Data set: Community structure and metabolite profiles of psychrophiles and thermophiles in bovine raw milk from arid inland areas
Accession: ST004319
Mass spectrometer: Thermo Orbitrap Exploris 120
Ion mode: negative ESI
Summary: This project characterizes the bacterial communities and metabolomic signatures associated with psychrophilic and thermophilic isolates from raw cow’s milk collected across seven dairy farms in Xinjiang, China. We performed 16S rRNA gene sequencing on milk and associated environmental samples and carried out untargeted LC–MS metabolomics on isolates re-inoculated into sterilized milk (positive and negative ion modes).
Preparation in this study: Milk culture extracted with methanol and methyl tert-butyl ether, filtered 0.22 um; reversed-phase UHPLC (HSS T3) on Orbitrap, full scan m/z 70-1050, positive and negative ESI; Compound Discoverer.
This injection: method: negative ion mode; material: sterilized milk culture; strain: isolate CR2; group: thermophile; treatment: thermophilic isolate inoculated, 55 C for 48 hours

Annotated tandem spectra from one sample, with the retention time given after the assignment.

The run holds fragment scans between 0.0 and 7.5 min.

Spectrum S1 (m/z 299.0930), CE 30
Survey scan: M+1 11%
241.0500 <7>, 269.0460 <100> C15H9O5- (loss of C2H6), 270.0509 <5>, 284.0698 <74> C16H12O5-•, 284.1069 <7>, 299.0945 <23> C17H15O5- precursor
Call: Ion C17H15O5-, likely [M-H]- of C17H16O5; structure open. Confidence 0.98. RT = 6.0 min

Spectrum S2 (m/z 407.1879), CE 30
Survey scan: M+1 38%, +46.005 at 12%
125.9738 <7>, 208.9370 <7>, 272.0934 <23>, 274.8834 <23>, 311.1534 <11>, 323.0929 <36> C19H15O5- (loss of C6H12), 337.1539 <38>, 338.1180 <100> C20H18O5-•, 338.1632 <30>, 407.1841 <46> C25H27O5- precursor
Call: Ion formula C25H27O5-; adduct and structure open. This ion alone may not settle the call. Confidence 0.92. RT = 6.1 min

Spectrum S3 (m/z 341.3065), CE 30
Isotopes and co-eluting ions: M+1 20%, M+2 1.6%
265.2538 <1>, 283.2648 <100> C18H35O2- (loss of C3H6O), 284.2683 <8>, 341.3090 <5> C21H41O3- precursor
Call: Ion C21H41O3-, likely [M-H]- of C21H42O3; structure open. Likely class: Fatty Acyls. Confidence 1.00. RT = 5.8 min.
Candidates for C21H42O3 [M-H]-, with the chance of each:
Propylene glycol monostearate, CCCCCCCCCCCCCCCCCC(=O)OCC(C)O 0.30
1-hydroxypropyl octadecanoate, CCCCCCCCCCCCCCCCCC(=O)OC(O)CC 0.06
3-hydroxypropyl octadecanoate, CCCCCCCCCCCCCCCCCC(=O)OCCCO 0.06
other 0.58

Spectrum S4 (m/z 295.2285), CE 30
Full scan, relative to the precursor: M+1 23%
123.1186 <1>, 171.1031 <15> C9H15O3- (loss of C9H16), 183.1035 <2>, 183.1387 <2> C11H19O2- (loss of C7H12O), 195.1396 <23> C12H19O2- (loss of C6H12O), 276.8220 <2>, 277.1536 <2>, 277.2180 <50> C18H29O2- (loss of H2O), 278.2220 <3>, 295.2286 <100> C18H31O3- precursor
Call: Ion formula C18H31O3-; adduct and structure open. Likely class: Fatty Acyls. Confidence 1.00. RT = 6.1 min

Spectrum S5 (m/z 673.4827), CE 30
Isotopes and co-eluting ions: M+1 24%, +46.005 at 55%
78.9593 <31> O3P-, 110.9856 <16> CH4O4P-, 152.9962 <65> C3H6O5P-, 255.2336 <100> C16H31O2-, 256.2371 <24>, 279.2314 <8>, 280.2379 <7>, 281.2494 <78> C18H33O2-, 391.2276 <8> C19H36O6P-, 409.2413 <7>
Call: PA 16:0_18:1, C37H71O8P, [M-H]-; phosphatidic acid by its class-specific fragments. Double-bond positions are not determined. RT = 6.9 min

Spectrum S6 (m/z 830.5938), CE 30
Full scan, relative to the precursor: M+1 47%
168.0437 <8> C4H11NO4P-, 225.0081 <6>, 279.2336 <100> C18H31O2-, 280.2370 <7>, 281.2494 <13> C18H33O2-, 283.2648 <35> C18H35O2-, 408.2193 <3>, 508.3408 <4> C25H51NO7P-, 770.5735 <3>, 771.6415 <17>
Call: Ion C45H85NO10P-, likely [M+HCOO]- of C44H84NO8P; structure open. Likely class: Glycerophospholipids. Confidence 0.95. RT = 6.7 min

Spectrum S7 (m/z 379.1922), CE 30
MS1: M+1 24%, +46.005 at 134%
185.0116 <2>, 267.1006 <3>, 281.1187 <5> C18H17O3- (loss of C6H10O), 295.0984 <100> C18H15O4- (loss of C6H12), 296.1020 <6>, 310.0764 <3>, 310.1220 <96> C19H18O4-•, 310.1567 <2>, 311.1264 <7>, 379.1925 <70> C24H27O4- precursor
Call: Ion C24H27O4-, likely [M-H]- of C24H28O4; structure open. Confidence 1.00. RT = 6.9 min.
Candidates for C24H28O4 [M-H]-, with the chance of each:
CC(C)=CCC1(CC=C(C)C)C(O)=C(C)C(=O)C(C(=O)c2ccccc2)=C1O 0.10
CC(C)=CCC12CC(C)C(C)(C)C(C(=O)C(=C(O)c3ccccc3)C1=O)C2=O 0.08
Ponfolin, C=CC(C)(C)Oc1c2c(c(C(C)(C)C=C)c3oc(=O)ccc13)OC(C)(C)C=C2 0.06
COC1=C2C(=O)CCC(CC=C(C)C)(CC=C(C)COc3ccccc31)C2=O 0.05
other 0.71

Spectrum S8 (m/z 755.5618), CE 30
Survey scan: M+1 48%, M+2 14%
96.9698 <3>, 152.9962 <38> C3H6O5P-, 279.2336 <35> C18H31O2-, 280.2367 <3>, 339.3273 <100> C22H43O2-, 340.3306 <9>, 421.2028 <3>, 423.4211 <3>, 475.3203 <8> C25H48O6P-, 493.3309 <7> C25H50O7P-
Call: Fragments are those of a phosphatidic acid. Mass fits PA 18:2_22:0, C43H81O8P, as [M-H]-. RT = 6.8 min

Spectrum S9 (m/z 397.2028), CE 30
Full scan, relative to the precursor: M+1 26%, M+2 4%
100.9340 <1>, 245.0822 <1> C14H13O4- (loss of C10H16O), 261.0774 <3> C14H13O5- (loss of C10H16), 300.1365 <1> C18H20O4-•, 312.1380 <1> C19H20O4-•, 328.1335 <1> C19H20O5-•, 351.3630 <1>, 367.1923 <1> C23H27O4- (loss of CH2O), 379.1921 <3> C24H27O4- (loss of H2O), 397.2025 <100> C24H29O5- precursor
Call: Ion formula C24H29O5-; adduct and structure open. Confidence 0.92. RT = 6.2 min

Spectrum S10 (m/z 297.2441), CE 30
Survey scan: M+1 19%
157.0870 <5> C8H13O3- (loss of C10H20), 171.1024 <1> C9H15O3- (loss of C9H18), 251.2374 <2>, 253.2560 <1>, 279.2341 <14> C18H31O2- (loss of H2O), 281.0185 <1>, 295.2307 <1>, 297.2442 <100> C18H33O3- precursor
Call: Ion formula C18H33O3-; adduct and structure open. Likely class: Fatty Acyls. Confidence 1.00. RT = 6.4 min

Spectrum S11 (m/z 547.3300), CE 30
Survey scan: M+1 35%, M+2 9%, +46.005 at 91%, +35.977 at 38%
129.1040 <3> C6H13N2O-, 146.0616 <8> C9H8NO-, 157.1354 <3> C8H17N2O-, 241.1364 <3>, 259.1460 <14> C15H19N2O2-, 276.1723 <9> C15H22N3O2-, 287.1771 <16> C17H23N2O2-, 304.2031 <9> C17H26N3O2-, 529.3160 <3>, 547.3303 <100> C32H43N4O4- precursor
Call: Ion formula C32H43N4O4-; adduct and structure open. Likely class: Carboxylic acids and derivatives. Confidence 0.96. RT = 6.8 min

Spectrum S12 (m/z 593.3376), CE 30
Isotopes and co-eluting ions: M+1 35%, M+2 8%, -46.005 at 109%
279.2340 <21> C18H31O2-, 394.2207 <22>, 395.2261 <46> C28H29NO-•, 396.2303 <21>, 407.1883 <17> C25H27O5- (loss of C8H18N4O), 462.2344 <13>, 547.3301 <100> C32H43N4O4- (loss of CH2O2), 548.3375 <18> C32H44N4O4-•, 551.3442 <24>, 552.3448 <14>
Call: Ion formula C33H45N4O6-; adduct and structure open. Likely class: Carboxylic acids and derivatives. This ion alone may not settle the call. Confidence 0.94. RT = 6.8 min

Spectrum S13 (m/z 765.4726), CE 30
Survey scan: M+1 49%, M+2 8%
116.9289 <3>, 152.9963 <5> C3H6O5P-, 277.2180 <100> C18H29O2-, 278.2213 <8>, 303.2355 <1>, 487.2487 <2>, 628.5281 <1>, 747.4559 <4>, 765.4680 <5> C42H70O10P- precursor
Call: PG 18:3_18:3, C42H71O10P, [M-H]-; phosphatidylglycerol (or its isomer BMP) by its class-specific fragments. RT = 7.1 min

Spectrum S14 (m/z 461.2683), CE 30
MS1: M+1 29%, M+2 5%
125.0016 <2>, 152.9976 <2>, 181.0276 <13> C5H10O5P-, 199.0393 <3>, 279.2336 <100> C18H31O2- (loss of C5H11O5P), 280.2373 <7>, 329.0018 <8>, 330.0015 <2>, 347.0134 <4>, 443.0868 <3>
Call: Ion C23H42O7P-, likely [M-H]- of C23H43O7P; structure open. Likely class: Glycerophospholipids. Confidence 0.97. RT = 5.9 min.
Candidates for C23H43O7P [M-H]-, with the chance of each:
CCCCCC=CCC=CCCCCCCCC(=O)OCC(O)COP(=O)(O)OCC 0.50
CCCCCC=CCC=CCCCCCCCC(=O)OC(CO)COP(=O)(O)OCC (in silico) 0.04
other 0.46

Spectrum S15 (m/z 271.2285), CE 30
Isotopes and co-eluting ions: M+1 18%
114.9345 <1>, 122.0618 <1>, 225.2230 <34> C15H29O- (loss of CH2O2), 226.2266 <2>, 230.0940 <1>, 253.2160 <1>, 271.2285 <100> C16H31O3- precursor
Call: Ion formula C16H31O3-; adduct and structure open. Likely class: Fatty Acyls. Confidence 1.00. RT = 6.0 min

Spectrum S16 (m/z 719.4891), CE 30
116.9288 <94>, 117.9286 <8>, 152.9958 <14> C3H6O5P-, 227.2020 <10> C14H27O2-, 241.2179 <36> C15H29O2-, 253.2179 <100> C16H29O2-, 255.2335 <64> C16H31O2-, 267.2336 <26> C17H31O2-, 281.2502 <10> C18H33O2-, 619.4261 <9>
Call: Ion formula C38H72O10P-; adduct and structure open. Likely class: Glycerophospholipids. Confidence 1.00. RT = 7.1 min

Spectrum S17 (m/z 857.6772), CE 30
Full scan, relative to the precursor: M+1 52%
168.0436 <26> C4H11NO4P-, 283.2657 <2>, 307.2652 <4> C20H35O2-, 797.6561 <100> C46H90N2O6P- (loss of C2H4O2), 798.6594 <21>
Call: Level 3: SM 42:2;O2 | C47H93N2O6P | [M+HCOO]-. RT = 6.1 min

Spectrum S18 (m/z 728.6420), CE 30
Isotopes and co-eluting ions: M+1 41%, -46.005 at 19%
116.9288 <10>, 279.2342 <9> C18H31O2-, 281.2490 <10> C18H33O2-, 283.2650 <11> C18H35O2-, 311.2962 <9> C20H39O2-, 383.3545 <31> C24H47O3-, 426.3963 <21> C26H52NO3-, 438.3969 <17> C27H52NO3-, 682.6371 <100> C42H84NO5- (loss of CH2O2), 683.6422 <20>
Call: Ion formula C43H86NO7-; adduct and structure open. Likely class: Sphingolipids. Confidence 1.00. RT = 7.3 min

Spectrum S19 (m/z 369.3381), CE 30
58.0083 <2>, 74.0657 <2>, 101.1132 <2>, 168.9898 <4>, 323.3331 <23> C22H43O- (loss of CH2O2), 369.3386 <100> C23H45O3- precursor
Call: Ion formula C23H45O3-; adduct and structure open. Likely class: Fatty Acyls. Confidence 0.99. RT = 5.8 min

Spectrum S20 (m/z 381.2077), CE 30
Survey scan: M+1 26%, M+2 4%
218.0591 <1>, 245.0829 <1>, 284.1423 <3> C18H20O3-•, 297.1137 <5> C18H17O4- (loss of C6H12), 311.1308 <1>, 312.1376 <31> C19H20O4-•, 313.1411 <2>, 381.2080 <100> C24H29O4- precursor
Call: Ion formula C24H29O4-; adduct and structure open. Confidence 0.97. RT = 7.1 min

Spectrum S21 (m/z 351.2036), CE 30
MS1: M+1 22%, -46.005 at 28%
226.8499 <11>, 292.9691 <13>, 305.1978 <100> C15H29O6- (loss of CH2O2), 306.2014 <12>
Call: Ion formula C16H31O8-; adduct and structure open. Confidence 0.92. RT = 7.3 min

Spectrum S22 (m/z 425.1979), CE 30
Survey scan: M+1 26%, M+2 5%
96.9605 <2>, 245.0839 <2>, 273.0772 <14> C15H13O5- (loss of C10H16O), 284.1411 <3>, 289.0712 <3>, 297.1146 <3> C18H17O4- (loss of C7H12O2), 312.1380 <21> C19H20O4-•, 381.2084 <44> C24H29O4- (loss of CO2), 382.2128 <4>, 425.1985 <100> C25H29O6- precursor
Call: Ion C25H29O6-, likely [M-H]- of C25H30O6; structure open. Confidence 0.96. RT = 6.2 min

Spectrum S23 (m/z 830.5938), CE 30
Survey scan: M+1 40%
134.8952 <3>, 168.0437 <9> C4H11NO4P-, 224.0698 <3>, 279.2336 <100> C18H31O2-, 280.2372 <8>, 281.2492 <15> C18H33O2-, 283.2650 <38> C18H35O2-, 508.3422 <5> C25H51NO7P-, 770.5749 <3>, 771.6401 <23>
Call: [M+HCOO]- of PC 36:2, C44H84NO8P (rule-based lipid annotation). RT = 6.4 min

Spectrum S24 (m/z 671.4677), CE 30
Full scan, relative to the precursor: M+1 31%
78.9592 <20> O3P-, 96.9700 <4>, 152.9962 <50> C3H6O5P-, 253.2188 <3>, 255.2336 <100> C16H31O2-, 256.2375 <9>, 279.2337 <39> C18H31O2-, 280.2376 <3>, 391.2252 <6> C19H36O6P-, 409.2384 <7> C19H38O7P-
Call: Level 3: PA 16:0_18:2 | C37H69O8P | [M-H]-. Double-bond positions are not determined. RT = 6.9 min

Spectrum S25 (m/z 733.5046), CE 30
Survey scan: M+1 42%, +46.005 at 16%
152.9962 <29> C3H6O5P-, 171.0067 <11> C3H8O6P-, 241.2179 <76> C15H29O2-, 253.2180 <100> C16H29O2-, 255.2335 <53> C16H31O2-, 267.2337 <74> C17H31O2-, 269.2493 <72> C17H33O2-, 281.2491 <55> C18H33O2-, 511.1685 <27>, 733.5082 <24> C39H74O10P- precursor
Call: phosphatidylglycerol (or its isomer BMP); PG 33:1; C39H75O10P; [M-H]-. Sum composition; the individual chains are not resolved. RT = 6.9 min

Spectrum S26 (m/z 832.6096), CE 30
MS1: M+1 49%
168.0435 <16> C4H11NO4P-, 279.2337 <15> C18H31O2-, 280.2371 <12>, 281.2491 <100> C18H33O2-, 282.2524 <7>, 283.2648 <38> C18H35O2-, 284.2679 <6>, 424.2140 <7>, 771.6407 <29>, 772.6436 <23>
Call: [M+HCOO]- of PC 36:1, C44H86NO8P. Confidence 0.97. RT = 6.7 min
